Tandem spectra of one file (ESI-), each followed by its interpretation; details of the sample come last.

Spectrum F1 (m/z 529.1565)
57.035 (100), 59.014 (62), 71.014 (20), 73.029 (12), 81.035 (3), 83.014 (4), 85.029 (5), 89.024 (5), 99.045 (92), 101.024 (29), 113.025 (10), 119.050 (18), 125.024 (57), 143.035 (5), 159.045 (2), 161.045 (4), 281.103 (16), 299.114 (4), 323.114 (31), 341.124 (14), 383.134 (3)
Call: Ion C23H29O14-, likely [M-H]- of C23H30O14; structure open. Estimated probability 0.95. Collision energy 27.5.
Peak assignments: 341.124 C16H21O8-; 323.114 C16H19O7-; 281.103 C14H17O6-; 143.035 C6H7O4-; 125.024 C6H5O3-; 119.050 C8H7O-; 113.025 C5H5O3-; 101.024 C4H5O3-; 99.045 C5H7O2-; 89.024 C3H5O3-; 85.029 C4H5O2-; 83.014 C4H3O2-; 73.029 C3H5O2-; 71.014 C3H3O2-; 59.014 C2H3O2-; 57.035 C3H5O-

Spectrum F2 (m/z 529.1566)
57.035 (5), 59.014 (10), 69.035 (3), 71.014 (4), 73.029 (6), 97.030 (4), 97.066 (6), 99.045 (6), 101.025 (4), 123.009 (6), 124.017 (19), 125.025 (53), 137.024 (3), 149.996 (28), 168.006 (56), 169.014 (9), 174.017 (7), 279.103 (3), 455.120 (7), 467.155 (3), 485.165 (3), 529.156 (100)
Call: Composition C23H29O14-; not identified further. Estimated probability 0.96. Collision energy 27.5.
Peak assignments: 529.156 C23H29O14- (precursor); 455.120 C20H23O12-; 279.103 C18H15O3-; 174.017 C6H6O6-•; 169.014 C7H5O5-; 168.006 C7H4O5-•; 137.024 C7H5O3-; 125.025 C6H5O3-; 124.017 C6H4O3-•; 101.025 C4H5O3-; 99.045 C5H7O2-; 97.066 C6H9O-; 97.030 C5H5O2-; 73.029 C3H5O2-; 71.014 C3H3O2-; 69.035 C4H5O-; 59.014 C2H3O2-; 57.035 C3H5O-

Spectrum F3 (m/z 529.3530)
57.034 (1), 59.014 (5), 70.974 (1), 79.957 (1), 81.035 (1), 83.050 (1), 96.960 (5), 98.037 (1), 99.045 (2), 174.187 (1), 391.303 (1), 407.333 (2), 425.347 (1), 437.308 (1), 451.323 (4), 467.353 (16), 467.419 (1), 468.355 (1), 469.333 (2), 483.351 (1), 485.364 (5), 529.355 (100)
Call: Composition C32H49O6-; not identified further. Estimated probability 0.99. Collision energy 27.5.
Peak assignments: 529.355 C32H49O6- (precursor); 485.364 C31H49O4-; 469.333 C30H45O4-; 467.353 C31H47O3-; 451.323 C30H43O3-; 437.308 C29H41O3-; 407.333 C29H43O-; 99.045 C5H7O2-; 81.035 C5H5O-; 59.014 C2H3O2-; 57.034 C3H5O-

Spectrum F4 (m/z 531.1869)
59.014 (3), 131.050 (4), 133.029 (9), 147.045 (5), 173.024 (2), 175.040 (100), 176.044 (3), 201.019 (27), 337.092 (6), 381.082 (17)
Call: Ion C27H31O11-, likely [M-H]- of C27H32O11; structure open. Estimated probability 0.96. Collision energy 27.5.
Peak assignments: 381.082 C17H17O10-; 175.040 C10H7O3-; 147.045 C9H7O2-; 133.029 C8H5O2-

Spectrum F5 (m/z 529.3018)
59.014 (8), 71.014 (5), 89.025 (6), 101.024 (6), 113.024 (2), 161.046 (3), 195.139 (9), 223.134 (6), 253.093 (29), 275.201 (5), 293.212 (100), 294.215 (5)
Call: Composition C27H45O10-; not identified further. Likely class: Fatty Acyls. Estimated probability 1.00. Collision energy 27.5.
Peak assignments: 293.212 C18H29O3-; 253.093 C9H17O8-; 223.134 C13H19O3-; 195.139 C12H19O2-; 101.024 C4H5O3-; 89.025 C3H5O3-; 71.014 C3H3O2-; 59.014 C2H3O2-

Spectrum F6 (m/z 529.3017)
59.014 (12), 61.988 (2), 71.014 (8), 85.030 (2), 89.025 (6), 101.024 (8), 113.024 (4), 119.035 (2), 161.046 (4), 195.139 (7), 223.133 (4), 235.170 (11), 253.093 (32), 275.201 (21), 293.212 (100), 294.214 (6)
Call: Composition C27H45O10-; not identified further. Likely class: Fatty Acyls. Estimated probability 1.00. Collision energy 27.5.
Peak assignments: 293.212 C18H29O3-; 275.201 C18H27O2-; 253.093 C9H17O8-; 235.170 C15H23O2-; 195.139 C12H19O2-; 101.024 C4H5O3-; 89.025 C3H5O3-; 71.014 C3H3O2-; 59.014 C2H3O2-

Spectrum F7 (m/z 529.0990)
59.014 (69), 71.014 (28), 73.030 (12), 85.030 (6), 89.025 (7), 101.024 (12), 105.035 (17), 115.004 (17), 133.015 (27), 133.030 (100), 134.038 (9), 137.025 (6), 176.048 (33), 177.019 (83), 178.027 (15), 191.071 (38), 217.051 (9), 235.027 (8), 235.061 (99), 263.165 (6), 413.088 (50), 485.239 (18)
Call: Tentative composition C25H21O13-. Estimated probability 0.86. Collision energy 27.5.
Peak assignments: 413.088 C21H17O9-; 235.061 C12H11O5-; 217.051 C12H9O4-; 191.071 C11H11O3-; 178.027 C9H6O4-•; 177.019 C9H5O4-; 176.048 C10H8O3-•; 137.025 C7H5O3-; 133.030 C8H5O2-; 133.015 C4H5O5-; 115.004 C4H3O4-; 105.035 C7H5O-; 101.024 C4H5O3-; 89.025 C3H5O3-; 85.030 C4H5O2-; 73.030 C3H5O2-; 71.014 C3H3O2-; 59.014 C2H3O2-

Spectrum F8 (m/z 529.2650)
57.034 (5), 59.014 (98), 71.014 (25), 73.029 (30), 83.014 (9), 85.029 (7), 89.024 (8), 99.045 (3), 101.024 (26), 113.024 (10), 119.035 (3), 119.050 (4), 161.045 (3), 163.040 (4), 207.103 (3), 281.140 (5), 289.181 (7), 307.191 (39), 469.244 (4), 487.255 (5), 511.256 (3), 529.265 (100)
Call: Ion C26H41O11-, likely [M-H]- of C26H42O11; structure open. Estimated probability 0.93. Collision energy 27.5.
Peak assignments: 529.265 C26H41O11- (precursor); 487.255 C24H39O10-; 307.191 C18H27O4-; 289.181 C18H25O3-; 281.140 C15H21O5-; 119.050 C8H7O-; 113.024 C5H5O3-; 101.024 C4H5O3-; 89.024 C3H5O3-; 85.029 C4H5O2-; 83.014 C4H3O2-; 73.029 C3H5O2-; 71.014 C3H3O2-; 59.014 C2H3O2-; 57.034 C3H5O-

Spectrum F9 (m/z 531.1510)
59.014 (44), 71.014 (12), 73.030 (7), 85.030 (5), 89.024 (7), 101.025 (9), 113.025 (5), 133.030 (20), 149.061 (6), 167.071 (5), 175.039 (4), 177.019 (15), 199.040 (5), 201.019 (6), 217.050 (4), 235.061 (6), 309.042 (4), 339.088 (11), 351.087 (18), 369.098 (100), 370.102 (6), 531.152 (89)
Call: Ion C26H27O12-, likely [M-H]- of C26H28O12; structure open. Estimated probability 1.00. Collision energy 27.5.
Peak assignments: 531.152 C26H27O12- (precursor); 369.098 C20H17O7-; 351.087 C20H15O6-; 339.088 C19H15O6-; 309.042 C17H9O6-; 235.061 C12H11O5-; 217.050 C12H9O4-; 199.040 C12H7O3-; 177.019 C9H5O4-; 167.071 C9H11O3-; 149.061 C9H9O2-; 133.030 C8H5O2-; 113.025 C5H5O3-; 101.025 C4H5O3-; 89.024 C3H5O3-; 85.030 C4H5O2-; 73.030 C3H5O2-; 71.014 C3H3O2-; 59.014 C2H3O2-

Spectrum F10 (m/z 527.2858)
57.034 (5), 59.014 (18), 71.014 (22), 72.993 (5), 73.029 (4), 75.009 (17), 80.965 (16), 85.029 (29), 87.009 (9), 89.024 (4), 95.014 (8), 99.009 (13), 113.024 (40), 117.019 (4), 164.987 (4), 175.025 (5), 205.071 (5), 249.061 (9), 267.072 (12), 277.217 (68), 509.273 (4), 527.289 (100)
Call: Ion C27H43O10-, likely [M-H]- of C27H44O10; structure open. Estimated probability 0.99. Collision energy 27.5.
Peak assignments: 527.289 C27H43O10- (precursor); 277.217 C18H29O2-; 267.072 C9H15O9-; 175.025 C6H7O6-; 117.019 C4H5O4-; 113.024 C5H5O3-; 99.009 C4H3O3-; 95.014 C5H3O2-; 89.024 C3H5O3-; 87.009 C3H3O3-; 85.029 C4H5O2-; 75.009 C2H3O3-; 73.029 C3H5O2-; 72.993 C2HO3-; 71.014 C3H3O2-; 59.014 C2H3O2-; 57.034 C3H5O-
Ranked candidates for C27H44O10 [M-H]-: CCC=CCC=CCC=CCCCCCCCC(=O)OCC(O)COC1OC(C(=O)O)C(O)C(O)C1O (in silico) 15%; CCC=CCC=CCC=CCCCCCCCC(=O)OCC(CO)OC1OC(C(=O)O)C(O)C(O)C1O (in silico) 3%; not listed 82%

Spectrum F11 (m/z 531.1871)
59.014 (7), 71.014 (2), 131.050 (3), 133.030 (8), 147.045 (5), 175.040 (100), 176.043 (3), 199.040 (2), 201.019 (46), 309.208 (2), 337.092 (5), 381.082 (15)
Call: Ion C27H31O11-, likely [M-H]- of C27H32O11; structure open. Estimated probability 0.96. Collision energy 27.5.
Peak assignments: 381.082 C17H17O10-; 175.040 C10H7O3-; 147.045 C9H7O2-; 133.030 C8H5O2-; 59.014 C2H3O2-

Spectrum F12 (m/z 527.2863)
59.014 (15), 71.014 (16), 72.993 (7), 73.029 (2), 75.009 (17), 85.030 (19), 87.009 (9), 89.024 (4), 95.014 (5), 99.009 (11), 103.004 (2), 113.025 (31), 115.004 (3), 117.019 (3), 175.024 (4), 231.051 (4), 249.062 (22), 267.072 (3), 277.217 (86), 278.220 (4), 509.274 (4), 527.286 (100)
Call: Composition C27H43O10-; not identified further. Estimated probability 0.99. Collision energy 27.5.
Peak assignments: 527.286 C27H43O10- (precursor); 277.217 C18H29O2-; 249.062 C9H13O8-; 231.051 C9H11O7-; 175.024 C6H7O6-; 113.025 C5H5O3-; 99.009 C4H3O3-; 95.014 C5H3O2-; 89.024 C3H5O3-; 87.009 C3H3O3-; 85.030 C4H5O2-; 75.009 C2H3O3-; 72.993 C2HO3-; 71.014 C3H3O2-; 59.014 C2H3O2-

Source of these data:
Source given for the study: Ficus carica
Instrument: Q Exactive
Study: Reference metabolome of Ficus carica, several tissues, redundant spectra removed
